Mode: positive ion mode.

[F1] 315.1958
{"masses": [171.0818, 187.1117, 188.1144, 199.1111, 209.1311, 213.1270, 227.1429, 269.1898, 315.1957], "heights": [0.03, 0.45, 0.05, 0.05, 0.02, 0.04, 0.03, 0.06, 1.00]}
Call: [M+H]+ of 1,4a-dimethyl-9-oxo-7-propan-2-yl-3,4,10,10a-tetrahydro-2H-phenanthrene-1-carboxylic acid (C20H26O3); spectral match. CC(C)c1ccc2c(c1)C(=O)CC1C(C)(C(=O)O)CCCC21C. Retention time: 341 s.
Fragment ions: 171.0818 C12H11O+; 187.1117 C13H15O+; 199.1111 C14H15O+; 209.1311 C16H17+; 213.1270 C15H17O+; 227.1429 C16H19O+ loss of C4H8O2; 269.1898 C19H25O+ loss of CH2O2; 315.1957 precursor

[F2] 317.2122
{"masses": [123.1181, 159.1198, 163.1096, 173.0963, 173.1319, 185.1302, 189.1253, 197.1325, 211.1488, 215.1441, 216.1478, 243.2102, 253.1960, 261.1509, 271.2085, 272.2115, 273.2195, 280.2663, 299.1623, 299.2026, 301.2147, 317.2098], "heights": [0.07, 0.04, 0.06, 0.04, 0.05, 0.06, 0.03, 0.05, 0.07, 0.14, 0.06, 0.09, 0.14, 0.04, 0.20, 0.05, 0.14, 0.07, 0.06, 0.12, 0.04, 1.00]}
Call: Ion formula C20H29O3+; adduct and structure open. Estimated probability 0.96. Retention time: 289 s.
Fragment ions: 123.1181 C9H15+; 163.1096 C11H15O+; 173.0963 C12H13O+; 173.1319 C13H17+; 185.1302 C14H17+; 189.1253 C13H17O+; 197.1325 C15H17+; 211.1488 C16H19+; 215.1441 C15H19O+; 243.2102 C18H27+ loss of C2H2O3; 253.1960 C19H25+ loss of CH2O2 + H2O; 261.1509 C16H21O3+ loss of C4H8; 271.2085 C19H27O+ loss of CH2O2; 273.2195 C19H29O+ loss of CO2; 299.2026 C20H27O2+ loss of H2O; 317.2098 precursor

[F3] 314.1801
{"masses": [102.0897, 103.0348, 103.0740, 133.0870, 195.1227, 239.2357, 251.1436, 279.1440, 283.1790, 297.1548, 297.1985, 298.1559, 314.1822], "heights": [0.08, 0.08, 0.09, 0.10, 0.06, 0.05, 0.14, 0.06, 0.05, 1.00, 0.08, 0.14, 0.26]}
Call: C12H28NO8+; most likely C12H24O8 as [M+NH4]+. No structure assigned. Estimated probability 0.94. Retention time: 129 s.
Fragment ions: 103.0740 C5H11O2+; 133.0870 C6H13O3+; 195.1227 C8H19O5+; 279.1440 C12H23O7+ loss of H2O + NH3; 297.1548 C12H25O8+ loss of NH3; 314.1822 precursor

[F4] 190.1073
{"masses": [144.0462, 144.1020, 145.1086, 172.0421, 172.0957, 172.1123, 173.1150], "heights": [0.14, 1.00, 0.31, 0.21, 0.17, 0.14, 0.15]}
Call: Ion formula C8H16NO4+; adduct and structure open. Estimated probability 1.00. Retention time: 127 s.
Fragment ions: 144.1020 C7H14NO2+ loss of CH2O2; 172.0957 C8H14NO3+ loss of H2O

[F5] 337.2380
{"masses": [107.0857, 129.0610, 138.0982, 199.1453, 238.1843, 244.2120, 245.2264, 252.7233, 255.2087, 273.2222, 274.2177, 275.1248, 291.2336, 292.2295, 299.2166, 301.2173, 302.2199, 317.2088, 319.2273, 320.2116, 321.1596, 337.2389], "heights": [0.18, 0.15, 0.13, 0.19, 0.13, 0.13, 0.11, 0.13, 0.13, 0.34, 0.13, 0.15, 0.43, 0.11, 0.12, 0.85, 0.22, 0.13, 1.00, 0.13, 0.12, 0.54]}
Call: Ion formula C20H33O4+; adduct and structure open. Estimated probability 0.99. Retention time: 312 s.
Fragment ions: 107.0857 C8H11+; 245.2264 C18H29+ loss of C2H4O4; 255.2087 C19H27+ loss of CH6O4; 273.2222 C19H29O+ loss of CH2O2 + H2O; 291.2336 C19H31O2+ loss of CH2O2; 301.2173 C20H29O2+ loss of 2 H2O; 319.2273 C20H31O3+ loss of H2O; 337.2389 precursor

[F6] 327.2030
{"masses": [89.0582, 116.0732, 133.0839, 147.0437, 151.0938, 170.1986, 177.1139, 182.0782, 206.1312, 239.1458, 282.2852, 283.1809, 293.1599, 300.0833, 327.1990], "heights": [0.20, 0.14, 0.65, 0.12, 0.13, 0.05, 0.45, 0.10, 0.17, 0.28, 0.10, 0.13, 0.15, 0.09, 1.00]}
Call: heptaethylene glycol, OCCOCCOCCOCCOCCOCCOCCO; C14H30O8, [M+H]+. No standard was run. Estimated probability 1.00. Retention time: 137 s.
Fragment ions: 89.0582 C4H9O2+ (*CCOCCO); 133.0839 C6H13O3+ (*CCOCCOCCO); 147.0437 C9H7O2+; 177.1139 C8H17O4+ (*CCOCCOCCOCCO); 239.1458 C10H23O6+ (*OCCOCCOCCOCCOCCO); 293.1599 C13H25O7+ loss of CH6O; 327.1990 precursor
Candidates for C14H30O8 [M+H]+, with the chance of each: heptaethylene glycol, OCCOCCOCCOCCOCCOCCOCCO (100%); not listed (0%)

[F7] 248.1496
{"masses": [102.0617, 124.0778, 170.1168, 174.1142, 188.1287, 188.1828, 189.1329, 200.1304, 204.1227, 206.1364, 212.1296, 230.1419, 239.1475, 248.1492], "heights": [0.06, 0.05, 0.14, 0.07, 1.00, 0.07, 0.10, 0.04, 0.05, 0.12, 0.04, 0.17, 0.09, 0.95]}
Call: C11H22NO5+; most likely C11H21NO5 as [M+H]+. No structure assigned. Estimated probability 0.93. Retention time: 146 s.
Fragment ions: 170.1168 C9H16NO2+ loss of C2H6O3; 174.1142 C8H16NO3+ loss of C3H6O2; 188.1287 C9H18NO3+ loss of C2H4O2; 204.1227 C9H18NO4+ loss of C2H4O; 206.1364 C9H20NO4+ loss of C2H2O; 212.1296 C11H18NO3+ loss of 2 H2O; 248.1492 precursor
Candidates for C11H21NO5 [M+H]+, with the chance of each: 3-[(2,4-dihydroxy-3,3-dimethylbutanoyl)amino]propyl acetate, CC(=O)OCCCNC(=O)C(O)C(C)(C)CO (16%); CC(=O)OCC(C)(C)C(O)C(=O)NCCCO (in silico) (4%); not listed (80%)

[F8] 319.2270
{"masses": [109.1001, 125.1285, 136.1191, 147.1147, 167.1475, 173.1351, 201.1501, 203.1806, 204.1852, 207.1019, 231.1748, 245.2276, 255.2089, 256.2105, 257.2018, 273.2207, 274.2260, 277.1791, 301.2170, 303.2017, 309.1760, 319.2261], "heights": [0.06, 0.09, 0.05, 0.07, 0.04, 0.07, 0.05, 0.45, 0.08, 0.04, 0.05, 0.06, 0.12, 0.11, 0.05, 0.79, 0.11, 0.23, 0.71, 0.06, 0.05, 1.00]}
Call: Ion formula C20H31O3+; adduct and structure open. Estimated probability 1.00. Retention time: 255 s.
Fragment ions: 109.1001 C8H13+; 201.1501 C11H21O3+; 203.1806 C15H23+; 207.1019 C12H15O3+; 231.1748 C16H23O+ loss of C4H8O2; 245.2276 C18H29+ loss of C2H2O3; 255.2089 C19H27+ loss of CH2O2 + H2O; 273.2207 C19H29O+ loss of CH2O2; 277.1791 C17H25O3+ loss of C3H6; 301.2170 C20H29O2+ loss of H2O; 319.2261 precursor

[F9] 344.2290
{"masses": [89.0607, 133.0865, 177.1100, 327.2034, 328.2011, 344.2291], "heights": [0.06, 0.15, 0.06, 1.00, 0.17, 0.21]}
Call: heptaethylene glycol, OCCOCCOCCOCCOCCOCCOCCO; C14H30O8, [M+NH4]+. No standard was run. Estimated probability 0.97. Retention time: 135 s.
Fragment ions: 89.0607 C4H9O2+ (*CCOCCO); 133.0865 C6H13O3+ (*CCOCCOCCO); 177.1100 C8H17O4+ (*CCOCCOCCOCCO); 327.2034 C14H31O8+ loss of NH3; 344.2291 precursor
Candidates for C14H30O8 [M+NH4]+, with the chance of each: heptaethylene glycol, OCCOCCOCCOCCOCCOCCOCCO (97%); not listed (3%)

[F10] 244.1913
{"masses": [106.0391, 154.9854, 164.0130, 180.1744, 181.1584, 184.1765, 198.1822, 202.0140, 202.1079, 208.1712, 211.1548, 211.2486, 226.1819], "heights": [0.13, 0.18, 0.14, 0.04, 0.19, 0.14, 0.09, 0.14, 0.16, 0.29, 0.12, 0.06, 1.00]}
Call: Ion formula C13H26NO3+; adduct and structure open. Estimated probability 0.93. Retention time: 245 s.
Fragment ions: 180.1744 C12H22N+ loss of CH2O2 + H2O; 181.1584 C12H21O+ loss of CH5NO2; 208.1712 C13H22NO+ loss of 2 H2O; 226.1819 C13H24NO2+ loss of H2O

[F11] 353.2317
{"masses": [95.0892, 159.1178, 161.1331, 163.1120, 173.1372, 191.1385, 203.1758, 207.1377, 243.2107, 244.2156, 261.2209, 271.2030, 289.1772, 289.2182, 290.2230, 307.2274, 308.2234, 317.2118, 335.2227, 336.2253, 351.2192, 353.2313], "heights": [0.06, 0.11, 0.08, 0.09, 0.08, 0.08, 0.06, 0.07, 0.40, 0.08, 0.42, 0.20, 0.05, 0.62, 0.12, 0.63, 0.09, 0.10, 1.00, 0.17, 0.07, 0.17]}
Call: Ion formula C20H33O5+; adduct and structure open. Estimated probability 1.00. Retention time: 270 s.
Fragment ions: 159.1178 C12H15+; 161.1331 C12H17+; 163.1120 C11H15O+; 207.1377 C13H19O2+; 243.2107 C18H27+; 261.2209 C18H29O+ loss of C2H4O4; 271.2030 C19H27O+ loss of CH6O4; 289.1772 C18H25O3+ loss of C2H8O2; 289.2182 C19H29O2+ loss of CH2O2 + H2O; 307.2274 C19H31O3+ loss of CH2O2; 317.2118 C20H29O3+ loss of 2 H2O; 335.2227 C20H31O4+ loss of H2O; 353.2313 precursor

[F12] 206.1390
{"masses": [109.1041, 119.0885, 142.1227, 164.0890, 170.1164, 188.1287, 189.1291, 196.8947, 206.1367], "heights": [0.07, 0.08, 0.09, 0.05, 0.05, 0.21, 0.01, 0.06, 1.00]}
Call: C9H20NO4+; most likely C9H19NO4 as [M+H]+. No structure assigned. Estimated probability 0.95. Retention time: 337 s.
Fragment ions: 142.1227 C8H16NO+ loss of CH2O2 + H2O; 170.1164 C9H16NO2+ loss of 2 H2O; 188.1287 C9H18NO3+ loss of H2O; 206.1367 precursor
Candidates for C9H19NO4 [M+H]+, with the chance of each: Dexpanthenol, CC(C)(CO)C(O)C(=O)NCCCO (13%); not listed (87%)

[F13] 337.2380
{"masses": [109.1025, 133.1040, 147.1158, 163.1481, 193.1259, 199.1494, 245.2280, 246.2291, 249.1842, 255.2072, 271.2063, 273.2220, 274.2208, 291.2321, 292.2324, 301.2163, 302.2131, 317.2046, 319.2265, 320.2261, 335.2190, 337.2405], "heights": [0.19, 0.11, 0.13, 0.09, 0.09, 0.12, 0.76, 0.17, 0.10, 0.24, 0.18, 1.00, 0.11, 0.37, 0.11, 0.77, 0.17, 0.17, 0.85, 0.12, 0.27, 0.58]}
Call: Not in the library, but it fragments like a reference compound (C=CC1(C)CC(O)C2(CCC3C(C)(C(=O)O)CCCC3(C)C2=O)C1) offset by +2.0157 = +H2. Formula C20H32O4, [M+H]+. The link is tentative. Retention time: 288 s.
Fragment ions: 109.1025 C8H13+; 147.1158 C11H15+; 163.1481 C12H19+; 245.2280 C18H29+ loss of C2H4O4; 271.2063 C19H27O+ loss of CH6O3; 273.2220 C19H29O+ loss of CH2O2 + H2O; 291.2321 C19H31O2+ loss of CH2O2; 301.2163 C20H29O2+ loss of 2 H2O; 319.2265 C20H31O3+ loss of H2O; 337.2405 precursor

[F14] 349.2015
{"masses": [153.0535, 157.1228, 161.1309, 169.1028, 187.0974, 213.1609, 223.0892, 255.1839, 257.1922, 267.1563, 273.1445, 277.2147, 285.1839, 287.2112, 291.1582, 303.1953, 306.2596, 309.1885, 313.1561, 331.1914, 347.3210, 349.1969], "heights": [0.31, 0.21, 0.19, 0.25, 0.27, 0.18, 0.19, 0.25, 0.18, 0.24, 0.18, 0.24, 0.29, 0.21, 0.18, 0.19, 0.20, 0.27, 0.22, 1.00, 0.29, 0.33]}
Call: Ion formula C20H29O5+; adduct and structure open. Estimated probability 0.95. Retention time: 239 s.
Fragment ions: 153.0535 C8H9O3+; 157.1228 C9H17O2+; 161.1309 C12H17+; 169.1028 C13H13+; 187.0974 C9H15O4+; 257.1922 C18H25O+ loss of C2H4O4; 267.1563 C15H23O4+ loss of C5H6O; 277.2147 C18H29O2+ loss of C2O3; 285.1839 C19H25O2+ loss of CH2O2 + H2O; 291.1582 C17H23O4+ loss of C3H6O; 303.1953 C19H27O3+ loss of CH2O2; 331.1914 C20H27O4+ loss of H2O; 349.1969 precursor

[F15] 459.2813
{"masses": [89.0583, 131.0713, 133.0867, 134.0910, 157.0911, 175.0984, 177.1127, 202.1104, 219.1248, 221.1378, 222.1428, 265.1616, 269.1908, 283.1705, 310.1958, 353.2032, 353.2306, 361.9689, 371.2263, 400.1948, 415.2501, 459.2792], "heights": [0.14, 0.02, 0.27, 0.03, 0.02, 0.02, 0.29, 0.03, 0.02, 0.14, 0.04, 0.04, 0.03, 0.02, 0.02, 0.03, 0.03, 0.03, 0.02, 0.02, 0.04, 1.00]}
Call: Formula C20H42O11, ion [M+H]+. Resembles decaethylene glycol (C(COCCOCCOCCOCCO)OCCOCCOCCOCCOCCO) but not peak for peak; possibly an isomer. Retention time: 161 s.
Fragment ions: 89.0583 C4H9O2+; 131.0713 C6H11O3+; 133.0867 C6H13O3+; 177.1127 C8H17O4+; 219.1248 C10H19O5+; 221.1378 C10H21O5+; 265.1616 C12H25O6+; 371.2263 C16H35O9+ loss of C4H8O2; 415.2501 C18H39O10+ loss of C2H4O; 459.2792 precursor

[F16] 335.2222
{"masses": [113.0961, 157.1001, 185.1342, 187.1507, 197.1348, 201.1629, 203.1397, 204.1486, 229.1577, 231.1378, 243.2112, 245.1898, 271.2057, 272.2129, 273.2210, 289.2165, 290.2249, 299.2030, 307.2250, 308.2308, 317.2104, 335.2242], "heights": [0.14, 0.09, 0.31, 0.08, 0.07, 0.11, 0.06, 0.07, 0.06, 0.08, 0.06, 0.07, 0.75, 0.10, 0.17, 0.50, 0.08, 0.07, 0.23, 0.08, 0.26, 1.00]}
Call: C20H31O4+; most likely C20H30O4 as [M+H]+. No structure assigned. Estimated probability 0.74. Retention time: 292 s.
Fragment ions: 113.0961 C7H13O+; 157.1001 C12H13+; 185.1342 C14H17+; 201.1629 C15H21+; 229.1577 C16H21O+; 231.1378 C15H19O2+; 243.2112 C18H27+ loss of C2H4O4; 245.1898 C17H25O+ loss of C3H6O3; 271.2057 C19H27O+ loss of CH2O2 + H2O; 273.2210 C19H29O+ loss of CH2O3; 289.2165 C19H29O2+ loss of CH2O2; 299.2030 C20H27O2+ loss of 2 H2O; 307.2250 C19H31O3+ loss of CO; 317.2104 C20H29O3+ loss of H2O; 335.2242 precursor
Candidates for C20H30O4 [M+H]+, with the chance of each: CC(C)C12CCC3(CCC4C(C)(C(=O)O)CCCC4(C)C3=O)C1O2 (6%); CC(C)C(=O)CCC1C(C=O)=CCC2C(C)(C(=O)O)CCCC12C (4%); not listed (90%)

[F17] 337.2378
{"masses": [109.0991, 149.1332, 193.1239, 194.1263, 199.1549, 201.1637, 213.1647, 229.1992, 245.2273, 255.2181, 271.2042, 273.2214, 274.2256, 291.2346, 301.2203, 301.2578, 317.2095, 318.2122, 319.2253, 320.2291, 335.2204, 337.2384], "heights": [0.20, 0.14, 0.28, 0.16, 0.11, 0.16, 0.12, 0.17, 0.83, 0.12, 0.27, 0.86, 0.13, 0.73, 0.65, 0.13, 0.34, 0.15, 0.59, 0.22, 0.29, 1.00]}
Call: Ion formula C20H33O4+; adduct and structure open. Estimated probability 1.00. Retention time: 289 s.
Fragment ions: 149.1332 C11H17+; 193.1239 C12H17O2+; 201.1637 C15H21+; 245.2273 C18H29+ loss of C2H4O4; 271.2042 C19H27O+ loss of CH6O3; 273.2214 C19H29O+ loss of CH2O2 + H2O; 291.2346 C19H31O2+ loss of CH2O2; 319.2253 C20H31O3+ loss of H2O; 337.2384 precursor

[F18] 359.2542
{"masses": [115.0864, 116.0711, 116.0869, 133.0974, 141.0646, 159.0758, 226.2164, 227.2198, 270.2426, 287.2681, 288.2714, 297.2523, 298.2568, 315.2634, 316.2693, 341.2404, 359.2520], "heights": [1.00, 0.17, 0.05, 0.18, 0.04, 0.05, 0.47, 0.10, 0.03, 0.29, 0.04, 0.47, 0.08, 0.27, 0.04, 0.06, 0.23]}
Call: C18H35N2O5+; most likely C18H34N2O5 as [M+H]+. No structure assigned. Estimated probability 0.90. Retention time: 284 s.
Fragment ions: 115.0864 C5H11N2O+; 116.0711 C5H10NO2+; 133.0974 C5H13N2O2+; 159.0758 C6H11N2O3+; 226.2164 C14H28NO+; 287.2681 C16H35N2O2+ loss of C2O3; 297.2523 C17H33N2O2+ loss of CH2O3; 315.2634 C17H35N2O3+ loss of CO2; 341.2404 C18H33N2O4+ loss of H2O; 359.2520 precursor

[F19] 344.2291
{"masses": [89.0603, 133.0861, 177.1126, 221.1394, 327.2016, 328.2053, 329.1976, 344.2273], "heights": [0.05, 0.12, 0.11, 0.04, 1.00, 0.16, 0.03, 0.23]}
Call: heptaethylene glycol, OCCOCCOCCOCCOCCOCCOCCO; C14H30O8, [M+NH4]+. No standard was run. Estimated probability 0.96. Retention time: 136 s.
Fragment ions: 89.0603 C4H9O2+ (*CCOCCO); 133.0861 C6H13O3+ (*CCOCCOCCO); 177.1126 C8H17O4+ (*CCOCCOCCOCCO); 327.2016 C14H31O8+ loss of NH3; 344.2273 precursor
Candidates for C14H30O8 [M+NH4]+, with the chance of each: heptaethylene glycol, OCCOCCOCCOCCOCCOCCOCCO (96%); not listed (4%)

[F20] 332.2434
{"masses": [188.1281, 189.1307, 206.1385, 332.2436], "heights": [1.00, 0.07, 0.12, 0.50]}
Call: C17H34NO5+; most likely C17H33NO5 as [M+H]+. No structure assigned. Class: Fatty Acyls. Estimated probability 0.96. Retention time: 295 s.
Fragment ions: 188.1281 C9H18NO3+; 206.1385 C9H20NO4+; 332.2436 precursor
Candidates for C17H33NO5 [M+H]+, with the chance of each: CCCCCCCC(=O)OCCCNC(=O)C(O)C(C)(C)CO (in silico) (18%); not listed (82%)

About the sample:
Sample origin: Homo sapiens
Mass spectrometer: maXis
Study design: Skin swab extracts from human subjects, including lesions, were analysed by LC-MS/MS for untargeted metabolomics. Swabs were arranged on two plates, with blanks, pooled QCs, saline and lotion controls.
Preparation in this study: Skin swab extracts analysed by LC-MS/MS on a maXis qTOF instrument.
Material: skin swab extract
Study: skin swabs
